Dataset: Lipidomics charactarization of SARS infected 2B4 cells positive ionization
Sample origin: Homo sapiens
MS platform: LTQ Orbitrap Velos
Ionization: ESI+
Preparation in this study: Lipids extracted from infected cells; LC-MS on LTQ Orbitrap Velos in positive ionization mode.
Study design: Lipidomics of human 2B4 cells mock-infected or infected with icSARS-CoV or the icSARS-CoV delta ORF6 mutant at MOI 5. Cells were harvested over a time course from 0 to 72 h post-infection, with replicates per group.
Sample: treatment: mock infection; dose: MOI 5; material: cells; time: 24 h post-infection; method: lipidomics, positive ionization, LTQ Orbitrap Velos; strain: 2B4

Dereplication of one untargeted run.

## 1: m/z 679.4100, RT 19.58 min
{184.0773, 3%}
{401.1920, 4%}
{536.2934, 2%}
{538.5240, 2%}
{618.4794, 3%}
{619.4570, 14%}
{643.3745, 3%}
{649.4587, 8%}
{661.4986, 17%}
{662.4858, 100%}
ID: Unassigned.

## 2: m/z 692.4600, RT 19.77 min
{103.0385, 66%} C4H7O3+
{119.0849, 6%} C9H11+
{133.0855, 11%}
{165.0909, 6%} C10H13O2+
{184.0726, 100%} C5H15NO4P+
{196.1475, 4%}
{204.1280, 4%}
{226.2522, 7%} C15H32N+
{247.2045, 11%} C17H27O+
{270.7459, 4%}
{291.2312, 13%} C19H31O2+
{347.2452, 4%}
{406.7702, 4%}
ID: Precursor ion composition C39H67NO7P+; no structure assigned.

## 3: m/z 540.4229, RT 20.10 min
{104.0702, 2%} C4H10NO2+
{109.1007, 2%} C8H13+
{139.0748, 2%} C8H11O2+
{149.1318, 2%} C11H17+
{151.1474, 2%} C11H19+
{167.1423, 2%}
{195.1371, 44%} C12H19O2+
{281.1734, 21%} C16H25O4+
{358.2205, 10%} C18H32NO6+ (C13H26 lost)
{492.4030, 3%} C30H54NO4+ (CH4O2 lost)
{540.4232, 100%} C31H58NO6+ (precursor)
ID: Ion formula probably C31H58NO6+. (p = 0.67)

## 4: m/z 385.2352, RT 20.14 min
{95.0853, 2%} C7H11+
{123.0799, 2%} C8H11O+
{129.0541, 1%} C6H9O3+
{151.0749, 2%} C9H11O2+
{247.1682, 4%} C16H23O2+ (C8H10O2 lost)
{301.1783, 3%} C19H25O3+ (C5H8O lost)
{311.1631, 4%} C20H23O3+ (C4H10O lost)
{328.1658, 5%} C20H24O4+•
{329.1730, 16%} C20H25O4+ (C4H8 lost)
{329.2463, 3%} C22H33O2+ (C2O2 lost)
{339.2304, 4%} C23H31O2+ (CH2O2 lost)
{357.2409, 6%} C23H33O3+ (CO lost)
{367.2259, 3%} C24H31O3+ (H2O lost)
{385.2355, 100%} C24H33O4+ (precursor)
ID: Ion formula C24H33O4+; adduct and structure open. (p = 0.98)

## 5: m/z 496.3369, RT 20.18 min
{104.1066, 48%} C5H14NO+
{133.0853, 5%}
{184.0725, 100%} C5H15NO4P+
{258.1087, 2%}
{313.2723, 3%}
{478.3273, 8%} C24H49NO6P+ (H2O lost)
ID: lysophosphatidylcholine; LPC 16:0; C24H50NO7P; [M+H]+. The spectrum gives chain length, not branching or attachment site.

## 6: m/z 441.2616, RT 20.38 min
{149.0954, 2%}
{247.1681, 2%}
{255.0640, 3%}
{269.1162, 9%} C17H17O3+ (C10H20O2 lost)
{311.1267, 11%} C19H19O4+ (C8H18O lost)
{325.1785, 100%} C21H25O3+ (C6H12O2 lost)
{329.1367, 10%} C19H21O5+ (C8H16 lost)
{339.1938, 3%}
{367.1886, 15%} C23H27O4+ (C4H10O lost)
{385.1991, 6%} C23H29O5+ (C4H8 lost)
{399.2515, 3%}
{423.2511, 4%} C27H35O4+ (H2O lost)
{441.2612, 31%} C27H37O5+ (precursor)
ID: Ion formula C27H37O5+; adduct and structure open. (p = 0.98)

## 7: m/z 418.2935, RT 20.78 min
{119.0852, 3%}
{143.0697, 9%} C7H11O3+
{147.0797, 78%} C10H11O+
{203.1421, 100%} C14H19O+
{229.1213, 13%} C15H17O2+ (C10H23NO2 lost)
{243.1368, 4%} C16H19O2+ (C9H21NO2 lost)
{259.2046, 31%} C18H27O+ (C7H13NO3 lost)
{271.2046, 20%} C19H27O+ (C6H13NO3 lost)
{285.1837, 21%} C19H25O2+ (C6H15NO2 lost)
{299.1994, 38%} C20H27O2+ (C5H13NO2 lost)
{327.2666, 10%} C23H35O+ (C2H5NO3 lost)
{329.2435, 12%}
{330.2464, 3%}
{355.2617, 13%} C24H35O2+ (CH5NO2 lost)
ID: Ion formula C25H40NO4+; adduct and structure open. (p = 0.93)

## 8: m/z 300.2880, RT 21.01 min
{90.0911, 12%} C4H12NO+
{244.2627, 25%} C15H34NO+ (C3H4O lost)
{252.2676, 3%}
{254.2833, 5%} C17H36N+ (CH2O2 lost)
{272.2940, 100%} C17H38NO+ (CO lost)
{282.2783, 54%} C18H36NO+ (H2O lost)
{300.2894, 58%} C18H38NO2+ (precursor)
ID: Likely formula C18H37NO2 ([M+H]+, ion C18H38NO2+). (p = 0.99)

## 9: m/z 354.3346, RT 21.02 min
{95.0852, 64%} C7H11+
{97.1008, 100%} C7H13+
{109.1007, 49%} C8H13+
{111.1164, 55%} C8H15+
{121.1007, 28%} C9H13+
{123.1163, 39%} C9H15+
{133.1006, 22%} C10H13+
{135.1162, 26%} C10H15+
{137.1318, 22%} C10H17+
{147.1162, 24%} C11H15+
{149.1318, 23%} C11H17+
{161.1317, 23%} C12H17+ (C10H27NO2 lost)
{301.2875, 26%} C22H37+ (2 H2O + NH3 lost)
{319.2981, 38%} C22H39O+ (H2O + NH3 lost)
ID: Ion formula C22H44NO2+; adduct and structure open. (p = 0.99)

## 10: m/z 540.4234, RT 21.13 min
{104.0703, 4%} C4H10NO2+
{115.0749, 11%} C6H11O2+
{137.0954, 3%} C9H13O+
{167.1060, 16%} C10H15O2+
{177.1267, 4%} C12H17O+
{195.1372, 37%} C12H19O2+
{225.1109, 2%} C12H17O4+
{237.1474, 2%} C14H21O3+
{270.2778, 5%} C17H36NO+
{281.1735, 23%} C16H25O4+
{304.2835, 8%} C17H38NO3+
{358.2206, 11%} C18H32NO6+ (C13H26 lost)
{492.4023, 3%} C30H54NO4+ (CH4O2 lost)
{540.4236, 100%} C31H58NO6+ (precursor)
ID: Ion formula probably C31H58NO6+. (p = 0.88)

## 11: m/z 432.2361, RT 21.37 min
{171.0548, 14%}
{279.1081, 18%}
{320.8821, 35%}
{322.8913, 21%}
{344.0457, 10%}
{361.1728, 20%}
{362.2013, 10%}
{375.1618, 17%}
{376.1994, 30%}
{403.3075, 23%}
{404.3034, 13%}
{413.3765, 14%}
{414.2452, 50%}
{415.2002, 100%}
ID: Unknown.

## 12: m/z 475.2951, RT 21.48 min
{135.0794, 2%}
{251.0454, 8%} C12H12O4P+
{307.1078, 52%} C16H20O4P+ (C12H24 lost)
{311.2005, 2%}
{338.2235, 2%}
{363.1700, 100%} C20H28O4P+ (C8H16 lost)
{401.1778, 46%}
{419.2321, 41%} C24H36O4P+ (C4H8 lost)
{475.2917, 4%} C28H44O4P+ (precursor)
ID: Likely formula C28H43O4P ([M+H]+, ion C28H44O4P+). Likely class: Organic phosphoric acids and derivatives. (p = 0.96).
Candidates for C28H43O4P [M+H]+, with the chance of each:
- bis(2,4-ditert-butylphenyl) hydrogen phosphate, CC(C)(C)c1ccc(OP(=O)(O)Oc2ccc(C(C)(C)C)cc2C(C)(C)C)c(C(C)(C)C)c1 0.35
- other 0.65

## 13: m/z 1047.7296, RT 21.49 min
{104.1067, 77%} C5H14NO+
{184.0726, 100%} C5H15NO4P+
{258.1097, 4%}
{341.3043, 2%}
{506.3581, 23%} C26H53NO6P+
{524.3687, 80%}
ID: Ion formula C52H109N2O14P2+; adduct and structure open. Likely class: Glycerophospholipids. (p = 0.99)

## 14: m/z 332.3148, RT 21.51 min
{91.0540, 3%} C7H7+
{104.0704, 1%}
{118.0859, 3%} C5H12NO2+
{122.0807, 21%} C4H12NO3+
{240.2678, 5%} C16H34N+ (C3H8O3 lost)
{270.2778, 1%} C17H36NO+ (C2H6O2 lost)
{284.2939, 25%} C18H38NO+ (CH4O2 lost)
{314.3045, 3%} C19H40NO2+ (H2O lost)
{332.3131, 100%} C19H42NO3+ (precursor)
ID: Ion formula probably C19H42NO3+. (p = 0.62)

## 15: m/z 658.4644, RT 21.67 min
{107.0487, 5%} C7H7O+
{149.0589, 5%} C9H9O2+
{163.1109, 4%} C11H15O+
{219.1733, 12%} C15H23O+
{251.1266, 100%} C14H19O4+
{307.1889, 87%} C18H27O4+
{363.2511, 10%} C22H35O4+
{399.1783, 19%}
{417.1886, 2%}
{455.2404, 10%}
{511.3031, 10%}
ID: Likely formula C39H60O7 ([M+NH4]+, ion C39H64NO7+). Likely class: Benzene and substituted derivatives. (p = 0.91).
Candidates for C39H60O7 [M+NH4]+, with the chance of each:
- CC(CO)(COC(=O)CCc1cc(C(C)(C)C)c(O)c(C(C)(C)C)c1)COC(=O)CCc1cc(C(C)(C)C)c(O)c(C(C)(C)C)c1 (in silico) 0.16
- other 0.84

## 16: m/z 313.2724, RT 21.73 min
{95.0852, 13%} C7H11+
{97.1008, 5%} C7H13+
{103.0749, 2%} C5H11O2+
{109.1007, 9%} C8H13+
{111.1163, 1%} C8H15+
{117.0904, 1%} C6H13O2+ (C13H24O lost)
{123.1163, 5%} C9H15+ (C10H22O3 lost)
{125.1320, 1%} C9H17+ (C10H20O3 lost)
{137.1318, 2%} C10H17+ (C9H20O3 lost)
{151.1476, 1%} C11H19+ (C8H18O3 lost)
{221.2252, 1%} C16H29+ (C3H8O3 lost)
{239.2359, 4%} C16H31O+ (C3H6O2 lost)
{257.2463, 13%} C16H33O2+ (C3H4O lost)
{313.2723, 100%} C19H37O3+ (precursor)
ID: Ion formula C19H37O3+; adduct and structure open. Likely class: Glycerolipids. (p = 1.00)

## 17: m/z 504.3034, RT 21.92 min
{120.9657, 4%}
{145.9971, 2%} C2H6NNaO3P+
{195.0022, 3%} C3H9NaO6P+
{341.3036, 14%} C21H41O3+ (C2H7NNaO4P lost)
{351.2043, 3%}
{443.2516, 17%} C21H41NaO6P+ (C2H7NO lost)
{461.2617, 100%} C21H43NaO7P+ (C2H5N lost)
{504.3026, 3%} C23H48NNaO7P+ (precursor)
ID: Lipid LPE 18:0 (C23H48NO7P, [M+Na]+), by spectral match. Branching and the place of the chain on the backbone are not determined. Belongs to lysophosphatidylethanolamine.

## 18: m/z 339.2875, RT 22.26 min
{93.0697, 8%} C7H9+
{95.0853, 35%} C7H11+
{97.1010, 28%} C7H13+
{107.0852, 10%} C8H11+
{109.1009, 25%} C8H13+
{111.1166, 11%} C8H15+
{121.1009, 28%} C9H13+
{123.1165, 10%} C9H15+
{135.1164, 27%} C10H15+
{149.1321, 15%} C11H17+ (C10H22O3 lost)
{247.2412, 11%} C18H31+ (C3H8O3 lost)
{265.2518, 14%} C18H33O+ (C3H6O2 lost)
{324.2030, 10%}
{339.2889, 100%} C21H39O3+ (precursor)
ID: Ion formula C21H39O3+; adduct and structure open. (p = 1.00)

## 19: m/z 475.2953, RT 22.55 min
{213.0655, 3%}
{251.0457, 4%}
{307.1076, 31%} C16H20O4P+ (C12H24 lost)
{345.1604, 6%} C20H26O3P+ (C8H18O lost)
{363.1699, 100%} C20H28O4P+ (C8H16 lost)
{401.1797, 5%}
{419.2322, 73%} C24H36O4P+ (C4H8 lost)
{475.2948, 33%} C28H44O4P+ (precursor)
ID: Likely formula C28H43O4P ([M+H]+, ion C28H44O4P+). Likely class: Organic phosphoric acids and derivatives. (p = 0.97).
Candidates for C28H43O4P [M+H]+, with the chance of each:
- bis(2,4-ditert-butylphenyl) hydrogen phosphate, CC(C)(C)c1ccc(OP(=O)(O)Oc2ccc(C(C)(C)C)cc2C(C)(C)C)c(C(C)(C)C)c1 0.35
- other 0.65

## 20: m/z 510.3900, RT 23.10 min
{104.1067, 100%} C5H14NO+
{105.1099, 4%}
{124.9995, 11%} C2H6O4P+
{181.0254, 6%} C5H10O5P+
{184.0727, 37%} C5H15NO4P+
{185.0766, 2%}
{240.0988, 5%} C8H19NO5P+
{241.1023, 3%}
{267.1583, 9%}
{270.2782, 5%}
ID: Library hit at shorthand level: LPC O-18:0 | C26H56NO6P | [M+H]+. The spectrum gives chain length, not branching or attachment site. Belongs to ether lysophosphatidylcholine.

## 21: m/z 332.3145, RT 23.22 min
{91.0538, 1%}
{104.0701, 1%}
{118.0859, 3%} C5H12NO2+
{122.0807, 18%} C4H12NO3+
{240.2677, 1%} C16H34N+ (C3H8O3 lost)
{270.2780, 1%}
{284.2936, 24%} C18H38NO+ (CH4O2 lost)
{314.3042, 3%} C19H40NO2+ (H2O lost)
{332.3142, 100%} C19H42NO3+ (precursor)
ID: Ion formula probably C19H42NO3+. (p = 0.62)

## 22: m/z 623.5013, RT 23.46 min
{91.0539, 40%} C7H7+
{93.0695, 45%} C7H9+
{95.0852, 84%} C7H11+
{105.0695, 33%} C8H9+
{109.1007, 54%} C8H13+
{119.0850, 44%} C9H11+
{121.1006, 49%} C9H13+
{131.0850, 48%} C10H11+
{133.1006, 33%} C10H13+
{135.1161, 44%} C10H15+
{339.2879, 100%} C21H39O3+
{340.0030, 69%}
{341.0063, 31%}
{623.5021, 47%} C41H67O4+ (precursor)
ID: Likely formula C41H68O5 ([M+H-H2O]+, ion C41H67O4+). Likely class: Glycerolipids. (p = 0.95)

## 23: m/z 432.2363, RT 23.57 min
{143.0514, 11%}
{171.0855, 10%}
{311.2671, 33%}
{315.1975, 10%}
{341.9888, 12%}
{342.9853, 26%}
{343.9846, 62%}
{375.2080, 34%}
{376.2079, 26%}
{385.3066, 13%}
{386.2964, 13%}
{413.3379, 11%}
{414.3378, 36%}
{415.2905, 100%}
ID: No annotation.

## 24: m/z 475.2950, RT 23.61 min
{135.0798, 3%}
{251.0458, 45%} C12H12O4P+
{307.1081, 100%} C16H20O4P+ (C12H24 lost)
{320.3293, 3%}
{321.3356, 3%}
{333.2385, 8%}
{362.1573, 3%}
{363.1703, 80%} C20H28O4P+ (C8H16 lost)
{415.3158, 12%}
{419.2317, 36%} C24H36O4P+ (C4H8 lost)
{439.3184, 6%}
ID: Likely formula C28H43O4P ([M+H]+, ion C28H44O4P+). Likely class: Organic phosphoric acids and derivatives. (p = 0.98).
Candidates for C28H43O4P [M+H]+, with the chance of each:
- bis(2,4-ditert-butylphenyl) hydrogen phosphate, CC(C)(C)c1ccc(OP(=O)(O)Oc2ccc(C(C)(C)C)cc2C(C)(C)C)c(C(C)(C)C)c1 0.35
- other 0.65

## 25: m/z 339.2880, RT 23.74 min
{93.0696, 21%} C7H9+
{95.0853, 62%} C7H11+
{97.1009, 48%} C7H13+
{107.0852, 23%} C8H11+
{109.1008, 44%} C8H13+
{111.1165, 17%} C8H15+
{121.1008, 50%} C9H13+
{123.1164, 16%} C9H15+
{135.1163, 45%} C10H15+
{149.1319, 21%} C11H17+ (C10H22O3 lost)
{163.1475, 11%} C12H19+ (C9H20O3 lost)
{283.1676, 20%}
{323.1993, 13%}
{339.2892, 100%} C21H39O3+ (precursor)
ID: Ion formula C21H39O3+; adduct and structure open. (p = 1.00)

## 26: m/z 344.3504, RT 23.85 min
{106.0859, 7%}
{134.0807, 3%}
{270.2781, 13%} C17H36NO+ (C4H10O lost)
{283.2623, 4%}
{288.2885, 100%} C17H38NO2+ (C4H8 lost)
{298.2730, 5%}
{344.3503, 86%} C21H46NO2+ (precursor)
ID: Ion formula C21H46NO2+; adduct and structure open. (p = 0.97)

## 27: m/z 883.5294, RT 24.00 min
{169.1006, 8%} C13H13+
{184.0728, 23%} C9H12O4+•
{197.1339, 7%}
{213.1609, 9%}
{225.1628, 8%} C17H21+
{269.2254, 15%} C20H29+
{283.2421, 8%} C21H31+
{293.2251, 26%} C22H29+
{311.2355, 54%} C22H31O+
{313.2725, 100%} C19H37O3+
{367.2592, 78%} C18H40O5P+
{385.2745, 8%}
{623.4986, 46%}
{641.5155, 9%}
ID: Lipid PI 38:6 (C47H79O13P, [M+H]+); chains and positions are not fixed. (p = 0.95)

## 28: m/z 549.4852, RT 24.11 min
{95.0853, 71%} C7H11+
{97.1009, 31%} C7H13+
{107.0851, 9%} C8H11+
{109.1008, 47%} C8H13+
{111.1165, 15%} C8H15+
{121.1007, 35%} C9H13+
{123.1164, 36%} C9H15+
{135.1163, 33%} C10H15+
{137.1318, 19%} C10H17+
{149.1320, 13%} C11H17+
{219.2100, 11%} C16H27+
{237.2204, 25%} C16H29O+
{239.2357, 15%} C16H31O+
{549.4857, 100%} C35H65O4+ (precursor)
ID: Likely formula C35H66O5 ([M+H-H2O]+, ion C35H65O4+). Likely class: Glycerolipids. (p = 0.92)

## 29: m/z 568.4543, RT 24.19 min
{104.0702, 3%} C4H10NO2+
{115.0750, 7%} C6H11O2+
{137.0955, 2%} C9H13O+
{151.1476, 2%} C11H19+
{167.1061, 11%} C10H15O2+
{177.1268, 3%} C12H17O+
{195.1373, 39%} C12H19O2+
{270.2780, 2%} C17H36NO+
{281.1736, 22%} C16H25O4+
{298.3093, 3%} C19H40NO+
{332.3146, 6%} C19H42NO3+
{358.2207, 10%} C18H32NO6+
{520.4338, 3%} C32H58NO4+ (CH4O2 lost)
{568.4550, 100%} C33H62NO6+ (precursor)
ID: Ion formula C33H62NO6+; adduct and structure open. (p = 0.93)

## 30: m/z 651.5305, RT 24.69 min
{91.0539, 48%} C7H7+
{93.0695, 49%} C7H9+
{95.0852, 100%} C7H11+
{97.1008, 37%} C7H13+
{105.0694, 37%} C8H9+
{107.0851, 37%} C8H11+
{109.1007, 59%} C8H13+
{117.0694, 38%} C9H9+
{119.0850, 45%} C9H11+
{121.1007, 53%} C9H13+
{131.0849, 58%} C10H11+
{135.1162, 50%} C10H15+
{145.1004, 34%} C11H13+
{651.5318, 77%} C43H71O4+ (precursor)
ID: Likely formula C43H72O5 ([M+H-H2O]+, ion C43H71O4+). Likely class: Glycerolipids. (p = 0.90)

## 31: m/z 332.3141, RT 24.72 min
{118.0859, 7%} C5H12NO2+
{122.0807, 30%} C4H12NO3+
{270.2779, 2%} C17H36NO+ (C2H6O2 lost)
{284.2938, 60%} C18H38NO+ (CH4O2 lost)
{314.3044, 6%} C19H40NO2+ (H2O lost)
{332.3145, 100%} C19H42NO3+ (precursor)
ID: Ion formula probably C19H42NO3+. (p = 0.62)

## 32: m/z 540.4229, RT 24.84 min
{119.0852, 6%} C9H11+
{120.0886, 3%}
{167.1070, 2%} C10H15O2+
{195.1373, 8%} C12H19O2+
{270.2781, 16%} C17H36NO+
{281.1739, 4%} C16H25O4+
{288.2887, 24%} C17H38NO2+
{316.3187, 3%} C19H42NO2+
{344.2791, 4%} C19H38NO4+ (C12H20O2 lost)
{345.2861, 17%}
{358.2224, 3%} C18H32NO6+ (C13H26 lost)
{484.3630, 2%} C27H50NO6+ (C4H8 lost)
{522.4125, 9%} C31H56NO5+ (H2O lost)
{540.4232, 100%} C31H58NO6+ (precursor)
ID: Ion formula probably C31H58NO6+. (p = 0.78)

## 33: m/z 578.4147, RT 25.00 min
{95.0852, 7%} C7H11+
{97.1009, 3%}
{104.1066, 45%} C5H14NO+
{109.1007, 5%} C8H13+
{121.1006, 3%}
{123.1163, 3%}
{135.1161, 2%}
{184.0726, 100%} C5H15NO4P+
{270.2779, 12%} C17H36NO+
{560.4041, 9%} C30H59NO6P+ (H2O lost)
ID: LPC 22:1, C30H60NO7P, [M+H]+; lysophosphatidylcholine by its class-specific fragments.
